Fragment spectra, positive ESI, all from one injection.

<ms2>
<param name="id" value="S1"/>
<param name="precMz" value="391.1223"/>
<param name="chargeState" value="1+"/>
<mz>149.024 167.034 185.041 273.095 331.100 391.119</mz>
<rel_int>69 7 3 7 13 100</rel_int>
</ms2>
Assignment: No confident match or formula. It comes off at 3.1 min.

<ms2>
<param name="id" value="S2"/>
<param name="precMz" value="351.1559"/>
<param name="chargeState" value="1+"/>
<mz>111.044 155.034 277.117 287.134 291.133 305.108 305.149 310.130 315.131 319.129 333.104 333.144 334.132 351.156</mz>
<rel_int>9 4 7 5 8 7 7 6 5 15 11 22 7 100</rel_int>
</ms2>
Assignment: Ion formula C17H23N2O6+; adduct and structure open. Confidence 0.92. It comes off at 3.1 min.
Chance of each structure: COCCNC(=O)c1c(-c2ccc(OC)c(OC)c2)noc1C(C)O as [M+H]+ 0.13 | COc1cc(C(CC(=O)O)c2n(C)c(C)c(C)[n+]2O)cc(OC)c1O as [M]+ 0.03 | none of these 0.84
Peak assignments: 111.044 C6H7O2+ | 155.034 C7H7O4+ | 305.149 C16H21N2O4+ (loss of CH2O2) | 310.130 C15H20NO6+ (loss of C2H3N) | 319.129 C16H19N2O5+ (loss of CH4O) | 333.144 C17H21N2O5+ (loss of H2O) | 351.156 C17H23N2O6+ (precursor)

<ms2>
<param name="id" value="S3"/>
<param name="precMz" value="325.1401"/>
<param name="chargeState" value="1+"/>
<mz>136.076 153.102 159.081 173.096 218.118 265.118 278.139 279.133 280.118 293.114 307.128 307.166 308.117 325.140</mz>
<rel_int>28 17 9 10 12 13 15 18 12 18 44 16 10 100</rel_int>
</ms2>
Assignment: Ion formula C15H21N2O6+; adduct and structure open. Confidence 0.99. It comes off at 3.1 min.
Peak assignments: 136.076 C8H10NO+ | 153.102 C8H13N2O+ | 159.081 C11H11O+ | 173.096 C12H13O+ | 218.118 C13H16NO2+ | 265.118 C13H17N2O4+ (loss of C2H4O2) | 279.133 C14H19N2O4+ (loss of CH2O2) | 280.118 C14H18NO5+ (loss of CH3NO) | 293.114 C14H17N2O5+ (loss of CH4O) | 307.128 C15H19N2O5+ (loss of H2O) | 325.140 C15H21N2O6+ (precursor)

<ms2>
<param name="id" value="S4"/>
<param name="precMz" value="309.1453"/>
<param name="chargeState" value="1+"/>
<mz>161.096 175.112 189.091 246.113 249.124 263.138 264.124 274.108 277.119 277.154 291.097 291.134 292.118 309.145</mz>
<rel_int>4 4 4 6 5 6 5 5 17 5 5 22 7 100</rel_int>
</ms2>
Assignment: Ion formula C15H21N2O5+; adduct and structure open. Confidence 0.99. It comes off at 3.1 min.
Peak assignments: 161.096 C11H13O+ | 175.112 C12H15O+ | 189.091 C12H13O2+ | 246.113 C14H16NO3+ (loss of CH5NO2) | 249.124 C13H17N2O3+ (loss of C2H4O2) | 264.124 C14H18NO4+ (loss of CH3NO) | 274.108 C15H16NO4+ (loss of H2O + NH3) | 277.119 C14H17N2O4+ (loss of CH4O) | 291.134 C15H19N2O4+ (loss of H2O) | 292.118 C15H18NO5+ (loss of NH3) | 309.145 C15H21N2O5+ (precursor)

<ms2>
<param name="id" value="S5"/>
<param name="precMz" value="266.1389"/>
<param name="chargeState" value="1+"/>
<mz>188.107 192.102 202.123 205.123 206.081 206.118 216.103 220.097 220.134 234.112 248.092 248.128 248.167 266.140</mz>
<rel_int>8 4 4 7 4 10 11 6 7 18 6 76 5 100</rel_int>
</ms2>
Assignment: Ion formula C14H20NO4+; adduct and structure open. Confidence 1.00. It comes off at 3.2 min.
Peak assignments: 188.107 C12H14NO+ (loss of C2H6O3) | 192.102 C11H14NO2+ (loss of C3H6O2) | 202.123 C13H16NO+ (loss of CH2O2 + H2O) | 205.123 C13H17O2+ (loss of CH3NO2) | 206.081 C11H12NO3+ (loss of C3H8O) | 206.118 C12H16NO2+ (loss of C2H4O2) | 216.103 C13H14NO2+ (loss of CH6O2) | 220.097 C12H14NO3+ (loss of C2H6O) | 220.134 C13H18NO2+ (loss of CH2O2) | 234.112 C13H16NO3+ (loss of CH4O) | 248.128 C14H18NO3+ (loss of H2O) | 266.140 C14H20NO4+ (precursor)

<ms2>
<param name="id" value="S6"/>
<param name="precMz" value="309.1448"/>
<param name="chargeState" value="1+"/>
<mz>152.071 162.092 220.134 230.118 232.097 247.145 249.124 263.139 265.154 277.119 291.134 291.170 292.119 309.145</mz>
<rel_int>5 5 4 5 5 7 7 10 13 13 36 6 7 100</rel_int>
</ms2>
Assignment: Ion formula C15H21N2O5+; adduct and structure open. Confidence 1.00. It comes off at 3.2 min.
Peak assignments: 152.071 C8H10NO2+ | 162.092 C10H12NO+ | 220.134 C13H18NO2+ (loss of C2H3NO3) | 230.118 C14H16NO2+ (loss of CH5NO3) | 232.097 C13H14NO3+ (loss of C2H7NO2) | 247.145 C14H19N2O2+ (loss of CH2O3) | 249.124 C13H17N2O3+ (loss of C2H4O2) | 263.139 C14H19N2O3+ (loss of CH2O2) | 277.119 C14H17N2O4+ (loss of CH4O) | 291.134 C15H19N2O4+ (loss of H2O) | 292.119 C15H18NO5+ (loss of NH3) | 309.145 C15H21N2O5+ (precursor)

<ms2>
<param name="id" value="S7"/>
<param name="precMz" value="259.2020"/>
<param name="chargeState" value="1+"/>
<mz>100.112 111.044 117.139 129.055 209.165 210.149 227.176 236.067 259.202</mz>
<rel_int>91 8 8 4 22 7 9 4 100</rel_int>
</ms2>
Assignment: Ion C13H27N2O3+, likely [M+H]+ of C13H26N2O3; structure open. Class: Fatty Acyls. Confidence 0.97. It comes off at 3.3 min.
Chance of each structure for C13H26N2O3 [M+H]+: methyl 6-(6-aminohexylamino)-6-oxohexanoate, COC(=O)CCCCC(=O)NCCCCCCN 0.45 | 7-(6-aminohexylamino)-7-oxoheptanoic acid, NCCCCCCNC(=O)CCCCCC(=O)O 0.18 | none of these 0.37
Peak assignments: 100.112 C6H14N+ | 111.044 C6H7O2+ | 117.139 C6H17N2+ | 129.055 C6H9O3+ | 209.165 C12H21N2O+ (loss of CH6O2) | 210.149 C12H20NO2+ (loss of CH7NO) | 227.176 C12H23N2O2+ (loss of CH4O) | 259.202 C13H27N2O3+ (precursor)

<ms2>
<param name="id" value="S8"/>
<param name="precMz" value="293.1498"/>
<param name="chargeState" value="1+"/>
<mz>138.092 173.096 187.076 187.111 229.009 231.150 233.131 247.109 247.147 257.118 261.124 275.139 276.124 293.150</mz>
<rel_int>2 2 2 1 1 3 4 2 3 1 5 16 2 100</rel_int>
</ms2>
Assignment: Ion formula C15H21N2O4+; adduct and structure open. Confidence 1.00. It comes off at 3.3 min.
Peak assignments: 138.092 C8H12NO+ | 173.096 C12H13O+ | 187.076 C12H11O2+ | 187.111 C13H15O+ | 231.150 C14H19N2O+ (loss of CH2O3) | 261.124 C14H17N2O3+ (loss of CH4O) | 275.139 C15H19N2O3+ (loss of H2O) | 276.124 C15H18NO4+ (loss of NH3) | 293.150 C15H21N2O4+ (precursor)

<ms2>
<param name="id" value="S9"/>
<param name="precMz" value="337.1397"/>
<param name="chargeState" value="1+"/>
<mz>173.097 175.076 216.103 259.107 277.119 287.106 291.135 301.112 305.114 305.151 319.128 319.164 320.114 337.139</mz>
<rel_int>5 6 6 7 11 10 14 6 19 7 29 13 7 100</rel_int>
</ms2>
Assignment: Best ion formula, uncertain: C16H21N2O6+. Confidence 0.86. It comes off at 3.4 min.
Peak assignments: 173.097 C12H13O+ | 175.076 C11H11O2+ | 216.103 C13H14NO2+ | 277.119 C14H17N2O4+ (loss of C2H4O2) | 291.135 C15H19N2O4+ (loss of CH2O2) | 305.114 C15H17N2O5+ (loss of CH4O) | 319.128 C16H19N2O5+ (loss of H2O) | 320.114 C16H18NO6+ (loss of NH3) | 337.139 C16H21N2O6+ (precursor)

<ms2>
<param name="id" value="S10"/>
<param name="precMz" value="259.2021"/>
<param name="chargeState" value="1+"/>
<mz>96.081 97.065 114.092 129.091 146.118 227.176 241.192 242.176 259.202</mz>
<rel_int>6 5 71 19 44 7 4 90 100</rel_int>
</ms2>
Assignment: Ion C13H27N2O3+, likely [M+H]+ of C13H26N2O3; structure open. Confidence 0.98. It comes off at 3.5 min.
Chance of each structure for C13H26N2O3 [M+H]+: methyl 6-(6-aminohexanoylamino)hexanoate, COC(=O)CCCCCNC(=O)CCCCCN (in silico) 0.21 | none of these 0.79
Peak assignments: 96.081 C6H10N+ | 97.065 C6H9O+ | 114.092 C6H12NO+ | 129.091 C7H13O2+ | 146.118 C7H16NO2+ | 227.176 C12H23N2O2+ (loss of CH4O) | 241.192 C13H25N2O2+ (loss of H2O) | 242.176 C13H24NO3+ (loss of NH3) | 259.202 C13H27N2O3+ (precursor)

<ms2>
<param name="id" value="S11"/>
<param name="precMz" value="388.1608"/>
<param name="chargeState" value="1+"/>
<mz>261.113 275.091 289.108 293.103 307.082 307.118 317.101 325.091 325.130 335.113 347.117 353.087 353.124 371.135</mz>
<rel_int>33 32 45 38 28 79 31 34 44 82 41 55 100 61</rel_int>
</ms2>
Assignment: Ion C17H26NO9+, likely [M+NH4]+ of C17H22O9; structure open. Confidence 0.95. It comes off at 3.5 min.
Peak assignments: 261.113 C15H17O4+ | 275.091 C15H15O5+ | 289.108 C16H17O5+ (loss of CH9NO4) | 293.103 C15H17O6+ (loss of C2H9NO3) | 307.082 C15H15O7+ (loss of C2H11NO2) | 307.118 C16H19O6+ (loss of CH7NO3) | 317.101 C17H17O6+ (loss of H9NO3) | 325.091 C15H17O8+ (loss of C2H9NO) | 325.130 C16H21O7+ (loss of CH5NO2) | 335.113 C17H19O7+ (loss of 2 H2O + NH3) | 353.124 C17H21O8+ (loss of H2O + NH3) | 371.135 C17H23O9+ (loss of NH3)

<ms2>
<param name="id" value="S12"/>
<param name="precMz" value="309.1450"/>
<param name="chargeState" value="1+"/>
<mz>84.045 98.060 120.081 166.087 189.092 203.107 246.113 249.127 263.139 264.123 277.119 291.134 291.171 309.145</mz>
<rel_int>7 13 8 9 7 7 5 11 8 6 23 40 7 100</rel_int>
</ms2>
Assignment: Ion formula C15H21N2O5+; adduct and structure open. Confidence 1.00. It comes off at 3.5 min.
Peak assignments: 84.045 C4H6NO+ | 98.060 C5H8NO+ | 120.081 C8H10N+ | 166.087 C9H12NO2+ | 189.092 C12H13O2+ | 203.107 C13H15O2+ | 246.113 C14H16NO3+ (loss of CH5NO2) | 263.139 C14H19N2O3+ (loss of CH2O2) | 264.123 C14H18NO4+ (loss of CH3NO) | 277.119 C14H17N2O4+ (loss of CH4O) | 291.134 C15H19N2O4+ (loss of H2O) | 309.145 C15H21N2O5+ (precursor)

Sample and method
Source given for the study: environmental samples
Instrument: Q Exactive
Extract: solid phase extraction (PPL), methanol
Setting: Station M
Method: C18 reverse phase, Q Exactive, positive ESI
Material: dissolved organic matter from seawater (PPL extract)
Data set: Lab ETNP 2017 and 2018
